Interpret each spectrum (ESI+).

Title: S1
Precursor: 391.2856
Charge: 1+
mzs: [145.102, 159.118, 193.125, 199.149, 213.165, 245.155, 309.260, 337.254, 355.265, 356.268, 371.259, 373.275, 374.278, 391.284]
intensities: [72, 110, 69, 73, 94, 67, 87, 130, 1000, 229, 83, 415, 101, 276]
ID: Composition C24H39O4+; not identified further. Likely class: Steroids and steroid derivatives. Estimated probability 1.00. Retention 280 s.
Annotated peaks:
  391.284 precursor
  373.275 C24H37O3+
  355.265 C24H35O2+
  337.254 C24H33O+
  245.155 C16H21O2+
  199.149 C15H19+
  145.102 C11H13+

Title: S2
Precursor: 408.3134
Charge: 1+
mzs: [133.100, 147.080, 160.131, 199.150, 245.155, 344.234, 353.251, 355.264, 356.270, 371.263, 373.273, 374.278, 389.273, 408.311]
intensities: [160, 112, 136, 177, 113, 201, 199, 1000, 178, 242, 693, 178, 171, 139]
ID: Composition C24H42NO4+; not identified further. Likely class: Steroids and steroid derivatives. Estimated probability 0.99. Retention 282 s.
Annotated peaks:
  408.311 precursor
  373.273 C24H37O3+
  355.264 C24H35O2+
  344.234 C22H32O3+•
  147.080 C10H11O+
  133.100 C10H13+
Possible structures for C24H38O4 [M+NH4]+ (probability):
  3a,7k-chenodeoxy-cholic-acid, CC(CCC(=O)O)C1CCC2C3C(=O)CC4CC(O)CCC4(C)C3CCC12C: 0.26
  7alpha-hydroxy-3-oxo-5beta-cholan-24-oate, CC(CCC(=O)O)C1CCC2C3C(O)CC4CC(=O)CCC4(C)C3CCC12C: 0.13
  12alpha-hydroxy-3-oxo-5beta-cholan-24-oate, CC(CCC(=O)O)C1CCC2C3CCC4CC(=O)CCC4(C)C3CC(O)C12C: 0.03
  other: 0.58

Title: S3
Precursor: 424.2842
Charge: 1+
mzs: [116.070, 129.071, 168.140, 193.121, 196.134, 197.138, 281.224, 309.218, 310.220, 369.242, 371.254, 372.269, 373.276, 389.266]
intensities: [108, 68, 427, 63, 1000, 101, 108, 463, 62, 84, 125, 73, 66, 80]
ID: Likely formula C22H37N3O5 ([M+H]+, ion C22H38N3O5+). Estimated probability 0.93. Retention 289 s.
Annotated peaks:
  371.254 C19H35N2O5+
  309.218 C17H29N2O3+
  281.224 C21H29+
  196.134 C11H18NO2+
  193.121 C12H17O2+
  116.070 C5H10NO2+

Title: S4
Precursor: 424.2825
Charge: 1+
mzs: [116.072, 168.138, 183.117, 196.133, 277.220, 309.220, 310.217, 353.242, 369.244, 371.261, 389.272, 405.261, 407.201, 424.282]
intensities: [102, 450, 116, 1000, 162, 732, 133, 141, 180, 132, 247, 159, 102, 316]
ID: Likely formula C22H37N3O5 ([M+H]+, ion C22H38N3O5+). Estimated probability 0.92. Retention 291 s.
Annotated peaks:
  424.282 precursor
  405.261 C22H35N3O4+•
  353.242 C19H33N2O4+
  310.217 C21H28NO+
  309.220 C20H27N3+•
  196.133 C11H18NO2+
  183.117 C14H15+
  168.138 C10H18NO+

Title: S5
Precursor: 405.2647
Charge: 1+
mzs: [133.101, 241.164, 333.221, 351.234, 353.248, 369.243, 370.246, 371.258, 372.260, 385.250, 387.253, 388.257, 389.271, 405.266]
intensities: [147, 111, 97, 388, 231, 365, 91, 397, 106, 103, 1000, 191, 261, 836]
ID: Composition C24H37O5+; not identified further. Likely class: Steroids and steroid derivatives. Estimated probability 1.00. Retention 300 s.
Annotated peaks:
  405.266 precursor
  387.253 C24H35O4+
  369.243 C24H33O3+
  351.234 C24H31O2+
  333.221 C24H29O+
  133.101 C10H13+

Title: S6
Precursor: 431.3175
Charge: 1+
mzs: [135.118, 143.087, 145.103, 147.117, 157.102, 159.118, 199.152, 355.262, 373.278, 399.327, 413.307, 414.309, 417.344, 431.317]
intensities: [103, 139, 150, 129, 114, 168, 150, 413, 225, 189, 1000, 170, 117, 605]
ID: Composition C27H43O4+; not identified further. Estimated probability 1.00. Retention 300 s.
Annotated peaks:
  431.317 precursor
  413.307 C27H41O3+
  355.262 C24H35O2+
  157.102 C12H13+
  147.117 C11H15+
  135.118 C10H15+

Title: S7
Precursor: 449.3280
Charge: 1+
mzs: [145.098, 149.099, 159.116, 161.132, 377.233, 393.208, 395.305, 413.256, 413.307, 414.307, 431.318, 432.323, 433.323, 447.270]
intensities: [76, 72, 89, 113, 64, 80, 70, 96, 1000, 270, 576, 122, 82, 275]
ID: Composition C27H45O5+; not identified further. Likely class: Steroids and steroid derivatives. Estimated probability 0.99. Retention 301 s.
Annotated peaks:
  431.318 C27H43O4+
  413.307 C27H41O3+
  377.233 C22H33O5+
  161.132 C12H17+
  159.116 C12H15+

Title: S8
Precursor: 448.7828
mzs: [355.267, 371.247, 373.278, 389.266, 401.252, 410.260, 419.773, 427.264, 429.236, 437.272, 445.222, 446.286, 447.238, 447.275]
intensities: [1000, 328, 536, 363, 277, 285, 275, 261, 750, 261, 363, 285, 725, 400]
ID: No annotation. Retention 311 s.

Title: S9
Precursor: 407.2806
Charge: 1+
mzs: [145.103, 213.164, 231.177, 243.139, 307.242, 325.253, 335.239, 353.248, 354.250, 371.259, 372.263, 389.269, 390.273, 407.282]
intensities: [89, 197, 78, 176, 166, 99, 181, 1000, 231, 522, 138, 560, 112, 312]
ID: Formula C24H38O5, ion [M+H]+. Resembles 3-alpha-7-beta-12-keto (CC(CCC(=O)O)C1CCC2C3C(O)CC4CC(O)CCC4(C)C3CC(=O)C12C) but not peak for peak; possibly an isomer. (Lipids and lipid-like molecules / Steroids and steroid derivatives). Retention 314 s.
Annotated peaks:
  407.282 precursor
  389.269 C24H37O4+
  371.259 C24H35O3+
  353.248 C24H33O2+
  335.239 C24H31O+
  325.253 C23H33O+
  307.242 C23H31+
  213.164 C16H21+

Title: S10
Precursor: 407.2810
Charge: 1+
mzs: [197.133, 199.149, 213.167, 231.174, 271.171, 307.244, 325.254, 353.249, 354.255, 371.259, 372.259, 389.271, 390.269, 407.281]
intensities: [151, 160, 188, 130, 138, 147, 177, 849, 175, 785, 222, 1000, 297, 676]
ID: Composition C24H39O5+; not identified further. Likely class: Steroids and steroid derivatives. Estimated probability 1.00. Retention 316 s.
Annotated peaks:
  407.281 precursor
  389.271 C24H37O4+
  371.259 C24H35O3+
  353.249 C24H33O2+
  325.254 C23H33O+
  307.244 C23H31+
  231.174 C16H23O+
  199.149 C15H19+
  197.133 C15H17+

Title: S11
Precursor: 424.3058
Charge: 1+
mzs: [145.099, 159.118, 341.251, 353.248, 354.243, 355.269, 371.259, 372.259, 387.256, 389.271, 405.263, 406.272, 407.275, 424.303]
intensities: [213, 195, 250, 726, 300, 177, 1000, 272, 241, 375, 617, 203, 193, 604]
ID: Composition C24H42NO5+; not identified further. Likely class: Steroids and steroid derivatives. Estimated probability 0.99. Retention 330 s.
Annotated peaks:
  424.303 precursor
  406.272 C24H38O5+•
  389.271 C24H37O4+
  371.259 C24H35O3+
  354.243 C23H32NO2+
  353.248 C24H33O2+
  159.118 C12H15+

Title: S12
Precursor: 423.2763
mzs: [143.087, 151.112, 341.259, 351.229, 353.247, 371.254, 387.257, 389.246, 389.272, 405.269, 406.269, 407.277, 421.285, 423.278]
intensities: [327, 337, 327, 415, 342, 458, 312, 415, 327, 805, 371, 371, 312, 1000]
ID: No confident match or formula. Retention 334 s.

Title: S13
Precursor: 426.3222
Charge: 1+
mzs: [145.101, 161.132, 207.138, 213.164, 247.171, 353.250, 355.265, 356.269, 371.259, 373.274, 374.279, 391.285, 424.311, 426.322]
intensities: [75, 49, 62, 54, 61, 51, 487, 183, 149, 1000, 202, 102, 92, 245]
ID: Level 3: C24H40O5 | [M+NH4]+ | cholic acid or isomer | CC(CCC(=O)O)C1CCC2C3C(O)CC4CC(O)CCC4(C)C3CC(O)C12C. Belongs to Steroids and steroid derivatives. Retention 338 s.
Annotated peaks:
  426.322 precursor
  391.285 C24H39O4+
  373.274 C24H37O3+
  355.265 C24H35O2+
  213.164 C16H21+
  161.132 C12H17+
  145.101 C11H13+

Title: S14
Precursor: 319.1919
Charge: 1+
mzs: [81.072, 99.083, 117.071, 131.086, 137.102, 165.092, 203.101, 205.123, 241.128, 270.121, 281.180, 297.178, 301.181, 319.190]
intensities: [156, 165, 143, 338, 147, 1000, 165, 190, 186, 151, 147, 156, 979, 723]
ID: Composition C19H27O4+; not identified further. Estimated probability 0.97. Retention 338 s.
Annotated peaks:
  319.190 precursor
  301.181 C19H25O3+
  205.123 C13H17O2+
  165.092 C10H13O2+
  131.086 C10H11+
  117.071 C9H9+

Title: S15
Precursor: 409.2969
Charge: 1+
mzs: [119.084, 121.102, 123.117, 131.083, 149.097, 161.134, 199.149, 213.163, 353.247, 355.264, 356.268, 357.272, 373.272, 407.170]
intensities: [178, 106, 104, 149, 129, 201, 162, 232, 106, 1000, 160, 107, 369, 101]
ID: Likely formula C24H40O5 ([M+H]+, ion C24H41O5+). Likely class: Steroids and steroid derivatives. Estimated probability 0.97. Retention 348 s.
Annotated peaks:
  373.272 C24H37O3+
  355.264 C24H35O2+
  213.163 C16H21+
  199.149 C15H19+
  149.097 C10H13O+
  123.117 C9H15+
  121.102 C9H13+
Possible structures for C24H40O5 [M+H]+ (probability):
  3alpha,11beta,12beta-Trihydroxy-5beta-cholan-24-oic Acid, CC(CCC(=O)O)C1CCC2C3CCC4CC(O)CCC4(C)C3C(O)C(O)C12C: 0.07
  cholic acid, CC(CCC(=O)O)C1CCC2C3C(O)CC4CC(O)CCC4(C)C3CC(O)C12C: 0.06
  3a,4b,12a-Trihydroxy-5b-cholanoic acid, CC(CCC(=O)O)C1CCC2C3CCC4C(O)C(O)CCC4(C)C3CC(O)C12C: 0.05
  1,3,12-Trihydroxycholan-24-oic acid, CC(CCC(=O)O)C1CCC2C3CCC4CC(O)CC(O)C4(C)C3CC(O)C12C: 0.05
  Muricholic acid, CC(CCC(=O)O)C1CCC2C3C(O)C(O)C4CC(O)CCC4(C)C3CCC12C: 0.04
  other: 0.73

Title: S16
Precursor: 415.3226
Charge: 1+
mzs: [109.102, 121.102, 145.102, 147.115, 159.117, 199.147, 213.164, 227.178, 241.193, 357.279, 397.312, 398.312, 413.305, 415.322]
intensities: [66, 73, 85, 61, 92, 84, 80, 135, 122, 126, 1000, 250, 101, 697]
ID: Composition C27H43O3+; not identified further. Likely class: Steroids and steroid derivatives. Estimated probability 1.00. Retention 349 s.
Annotated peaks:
  415.322 precursor
  397.312 C27H41O2+
  357.279 C24H37O2+
  227.178 C17H23+
  213.164 C16H21+
  199.147 C15H19+
  159.117 C12H15+
  145.102 C11H13+
  121.102 C9H13+
  109.102 C8H13+

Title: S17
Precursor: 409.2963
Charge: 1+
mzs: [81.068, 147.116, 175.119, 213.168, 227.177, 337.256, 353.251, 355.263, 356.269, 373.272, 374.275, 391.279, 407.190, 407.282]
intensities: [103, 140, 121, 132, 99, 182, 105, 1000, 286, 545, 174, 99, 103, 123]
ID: Composition C24H41O5+; not identified further. Likely class: Steroids and steroid derivatives. Estimated probability 1.00. Retention 350 s.
Annotated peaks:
  373.272 C24H37O3+
  355.263 C24H35O2+
  147.116 C11H15+
Possible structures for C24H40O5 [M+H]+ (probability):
  Muricholic acid, CC(CCC(=O)O)C1CCC2C3C(O)C(O)C4CC(O)CCC4(C)C3CCC12C: 0.17
  cholic acid, CC(CCC(=O)O)C1CCC2C3C(O)CC4CC(O)CCC4(C)C3CC(O)C12C: 0.10
  1,3,12-Trihydroxycholan-24-oic acid, CC(CCC(=O)O)C1CCC2C3CCC4CC(O)CC(O)C4(C)C3CC(O)C12C: 0.03
  other: 0.70

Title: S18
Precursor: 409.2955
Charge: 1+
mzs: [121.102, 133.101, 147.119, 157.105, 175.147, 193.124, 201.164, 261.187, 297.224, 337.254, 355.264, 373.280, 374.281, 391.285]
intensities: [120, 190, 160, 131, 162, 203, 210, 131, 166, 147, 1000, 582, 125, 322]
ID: Composition C24H41O5+; not identified further. Likely class: Steroids and steroid derivatives. Estimated probability 0.99. Retention 351 s.
Annotated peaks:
  391.285 C24H39O4+
  355.264 C24H35O2+
  337.254 C24H33O+
  201.164 C15H21+
  175.147 C13H19+
  133.101 C10H13+
  121.102 C9H13+

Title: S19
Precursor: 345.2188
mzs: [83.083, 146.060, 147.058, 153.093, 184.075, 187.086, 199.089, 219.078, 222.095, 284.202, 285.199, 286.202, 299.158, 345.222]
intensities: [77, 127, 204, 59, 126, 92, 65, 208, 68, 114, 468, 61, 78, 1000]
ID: Unassigned. Retention 352 s.

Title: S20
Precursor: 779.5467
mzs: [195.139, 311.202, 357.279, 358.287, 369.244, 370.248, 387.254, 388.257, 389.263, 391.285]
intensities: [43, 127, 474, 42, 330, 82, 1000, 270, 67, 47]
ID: Unassigned. Retention 354 s.

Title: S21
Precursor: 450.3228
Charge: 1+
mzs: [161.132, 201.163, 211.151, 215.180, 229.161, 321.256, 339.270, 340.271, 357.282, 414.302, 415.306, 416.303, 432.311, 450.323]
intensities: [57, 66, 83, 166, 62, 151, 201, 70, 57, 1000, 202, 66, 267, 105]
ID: [M+H]+ of C26H43NO5. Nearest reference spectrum Glycoursodeoxycholic acid, C(=O)(CCC(C)C1CCC2C3C(O)CC4CC(O)CCC4(C)C3CCC12C)NCC(=O)O; the fit is partial, so an isomer is as likely. Belongs to Lipids and lipid-like molecules > Steroids and steroid derivatives. Retention 356 s.
Annotated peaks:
  450.323 precursor
  432.311 C26H42NO4+
  414.302 C26H40NO3+
  339.270 C24H35O+
  321.256 C24H33+
  215.180 C16H23+
  201.163 C15H21+
  161.132 C12H17+

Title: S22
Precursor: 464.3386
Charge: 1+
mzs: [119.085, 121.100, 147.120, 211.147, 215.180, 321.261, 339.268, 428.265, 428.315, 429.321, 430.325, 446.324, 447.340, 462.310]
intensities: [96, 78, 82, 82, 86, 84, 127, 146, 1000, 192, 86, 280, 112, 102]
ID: Composition C27H46NO5+; not identified further. Likely class: Steroids and steroid derivatives. Estimated probability 0.99. Retention 371 s.
Annotated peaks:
  446.324 C27H44NO4+
  428.315 C27H42NO3+
  339.268 C24H35O+
  321.261 C17H37O5+
  215.180 C16H23+
  211.147 C16H19+
  121.100 C9H13+
  119.085 C9H11+

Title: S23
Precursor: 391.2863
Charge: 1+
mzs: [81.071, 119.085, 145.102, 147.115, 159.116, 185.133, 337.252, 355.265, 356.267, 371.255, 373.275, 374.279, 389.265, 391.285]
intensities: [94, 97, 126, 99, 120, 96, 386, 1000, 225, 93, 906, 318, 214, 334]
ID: Composition C24H39O4+; not identified further. Likely class: Steroids and steroid derivatives. Estimated probability 1.00. Retention 372 s.
Annotated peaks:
  391.285 precursor
  373.275 C24H37O3+
  355.265 C24H35O2+
  337.252 C24H33O+
  185.133 C14H17+
  159.116 C12H15+
  119.085 C9H11+
  81.071 C6H9+

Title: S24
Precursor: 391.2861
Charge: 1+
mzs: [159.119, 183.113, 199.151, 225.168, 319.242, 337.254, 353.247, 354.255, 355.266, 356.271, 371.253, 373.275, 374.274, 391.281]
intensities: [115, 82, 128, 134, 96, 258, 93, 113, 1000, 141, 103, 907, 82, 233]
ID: Composition C24H39O4+; not identified further. Likely class: Steroids and steroid derivatives. Estimated probability 1.00. Retention 373 s.
Annotated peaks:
  391.281 precursor
  373.275 C24H37O3+
  355.266 C24H35O2+
  354.255 C24H34O2+•
  337.254 C24H33O+
  319.242 C24H31+

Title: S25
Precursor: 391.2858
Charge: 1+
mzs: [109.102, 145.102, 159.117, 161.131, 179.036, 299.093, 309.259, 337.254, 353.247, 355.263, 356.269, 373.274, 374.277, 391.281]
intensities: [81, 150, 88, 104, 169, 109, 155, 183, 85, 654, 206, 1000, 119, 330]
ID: Composition C24H39O4+; not identified further. Likely class: Steroids and steroid derivatives. Estimated probability 1.00. Retention 375 s.
Annotated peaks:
  391.281 precursor
  373.274 C24H37O3+
  355.263 C24H35O2+
  337.254 C24H33O+
  309.259 C23H33+
  161.131 C12H17+
  159.117 C12H15+
  145.102 C11H13+
  109.102 C8H13+

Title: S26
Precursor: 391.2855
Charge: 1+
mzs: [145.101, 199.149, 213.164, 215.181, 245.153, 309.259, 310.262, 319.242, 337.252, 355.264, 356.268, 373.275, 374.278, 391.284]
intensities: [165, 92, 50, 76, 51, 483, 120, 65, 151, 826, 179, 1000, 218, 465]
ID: Tentative: 12-Ketolithocholic acid (C24H38O4, [M+H]+), C(CC(C)C1CCC2C3CCC4CC(O)CCC4(C)C3CC(=O)C12C)C(=O)O, or a close isomer. Class: Lipids and lipid-like molecules / Steroids and steroid derivatives. Retention 376 s.
Annotated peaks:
  391.284 precursor
  373.275 C24H37O3+
  355.264 C24H35O2+
  337.252 C24H33O+
  319.242 C24H31+
  309.259 C23H33+
  245.153 C16H21O2+
  213.164 C16H21+
  199.149 C15H19+
  145.101 C11H13+

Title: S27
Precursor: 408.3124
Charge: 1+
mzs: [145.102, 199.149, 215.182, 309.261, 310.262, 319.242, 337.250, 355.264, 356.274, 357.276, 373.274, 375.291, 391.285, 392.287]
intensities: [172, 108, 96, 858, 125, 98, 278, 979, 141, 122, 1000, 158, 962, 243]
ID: [M+NH4]+ of C24H38O4. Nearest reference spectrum 12-Ketolithocholic acid, C1CC2CC(O)CCC2(C)C2CC(=O)C3(C)C(C(C)CCC(=O)O)CCC3C12; the fit is partial, so an isomer is as likely. Compound class: Lipids and lipid-like molecules / Steroids and steroid derivatives. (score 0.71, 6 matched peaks). Retention 376 s.
Annotated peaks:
  391.285 C24H39O4+
  373.274 C24H37O3+
  355.264 C24H35O2+
  337.250 C24H33O+

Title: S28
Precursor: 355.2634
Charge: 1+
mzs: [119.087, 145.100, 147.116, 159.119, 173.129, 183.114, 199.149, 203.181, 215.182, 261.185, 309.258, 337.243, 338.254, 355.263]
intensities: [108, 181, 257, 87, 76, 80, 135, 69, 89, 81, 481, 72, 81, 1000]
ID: Composition C24H35O2+; not identified further. Likely class: Steroids and steroid derivatives. May be an in-source fragment. Estimated probability 0.98. Retention 381 s.
Annotated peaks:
  355.263 precursor
  309.258 C23H33+
  261.185 C17H25O2+
  199.149 C15H19+
  147.116 C11H15+
  145.100 C11H13+

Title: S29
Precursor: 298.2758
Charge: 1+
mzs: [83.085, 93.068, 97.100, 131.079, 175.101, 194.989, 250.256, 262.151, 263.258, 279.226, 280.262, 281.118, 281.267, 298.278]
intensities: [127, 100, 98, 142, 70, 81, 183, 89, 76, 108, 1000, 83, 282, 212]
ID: Composition C18H36NO2+; not identified further. Estimated probability 0.97. Retention 384 s.
Annotated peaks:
  280.262 C18H34NO+
  97.100 C7H13+
  83.085 C6H11+

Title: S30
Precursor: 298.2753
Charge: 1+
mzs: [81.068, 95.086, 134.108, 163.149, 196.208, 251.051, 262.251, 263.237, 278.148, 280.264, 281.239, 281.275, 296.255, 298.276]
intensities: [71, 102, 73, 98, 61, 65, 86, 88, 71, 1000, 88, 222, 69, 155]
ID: Composition C18H36NO2+; not identified further. Estimated probability 0.99. Retention 385 s.
Annotated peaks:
  298.276 precursor
  280.264 C18H34NO+
  263.237 C18H31O+
  262.251 C18H32N+
  95.086 C7H11+

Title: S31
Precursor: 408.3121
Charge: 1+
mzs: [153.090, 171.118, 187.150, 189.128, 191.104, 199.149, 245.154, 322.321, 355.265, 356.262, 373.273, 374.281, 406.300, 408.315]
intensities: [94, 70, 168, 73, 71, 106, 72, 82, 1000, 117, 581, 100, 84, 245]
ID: Composition C24H42NO4+; not identified further. Likely class: Steroids and steroid derivatives. Estimated probability 1.00. Retention 391 s.
Annotated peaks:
  408.315 precursor
  374.281 C24H38O3+•
  373.273 C24H37O3+
  355.265 C24H35O2+
  199.149 C15H19+
  189.128 C13H17O+
  171.118 C13H15+
  153.090 C9H13O2+
Possible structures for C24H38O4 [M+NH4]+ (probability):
  3a,7k-chenodeoxy-cholic-acid, CC(CCC(=O)O)C1CCC2C3C(=O)CC4CC(O)CCC4(C)C3CCC12C: 0.17
  7alpha-hydroxy-3-oxo-5beta-cholan-24-oate, CC(CCC(=O)O)C1CCC2C3C(O)CC4CC(=O)CCC4(C)C3CCC12C: 0.11
  12alpha-hydroxy-3-oxo-5beta-cholan-24-oate, CC(CCC(=O)O)C1CCC2C3CCC4CC(=O)CCC4(C)C3CC(O)C12C: 0.04
  other: 0.68

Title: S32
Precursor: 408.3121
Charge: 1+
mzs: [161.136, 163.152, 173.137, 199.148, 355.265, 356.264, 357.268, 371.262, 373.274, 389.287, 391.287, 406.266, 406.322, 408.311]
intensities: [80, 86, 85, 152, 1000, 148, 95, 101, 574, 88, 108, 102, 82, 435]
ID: Composition C24H42NO4+; not identified further. Likely class: Steroids and steroid derivatives. Estimated probability 1.00. Retention 392 s.
Annotated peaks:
  408.311 precursor
  391.287 C24H39O4+
  373.274 C24H37O3+
  355.265 C24H35O2+
  199.148 C15H19+
Possible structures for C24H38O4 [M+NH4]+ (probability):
  3a,7k-chenodeoxy-cholic-acid, CC(CCC(=O)O)C1CCC2C3C(=O)CC4CC(O)CCC4(C)C3CCC12C: 0.26
  7alpha-hydroxy-3-oxo-5beta-cholan-24-oate, CC(CCC(=O)O)C1CCC2C3C(O)CC4CC(=O)CCC4(C)C3CCC12C: 0.09
  12-Ketolithocholic acid, CC(CCC(=O)O)C1CCC2C3CCC4CC(O)CCC4(C)C3CC(=O)C12C: 0.03
  other: 0.62

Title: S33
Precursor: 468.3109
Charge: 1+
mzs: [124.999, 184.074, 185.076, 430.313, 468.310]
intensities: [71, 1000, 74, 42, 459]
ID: Composition C22H47NO7P+; not identified further. Likely class: Glycerophospholipids. Estimated probability 1.00. Retention 392 s.
Annotated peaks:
  468.310 precursor
  184.074 C5H15NO4P+
  124.999 C2H6O4P+

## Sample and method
Source: Mus musculus
Instrument: maXis
Preparation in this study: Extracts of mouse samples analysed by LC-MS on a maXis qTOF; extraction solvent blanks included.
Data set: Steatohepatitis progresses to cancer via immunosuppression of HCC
Keywords: HCC, NAFLD, NASH
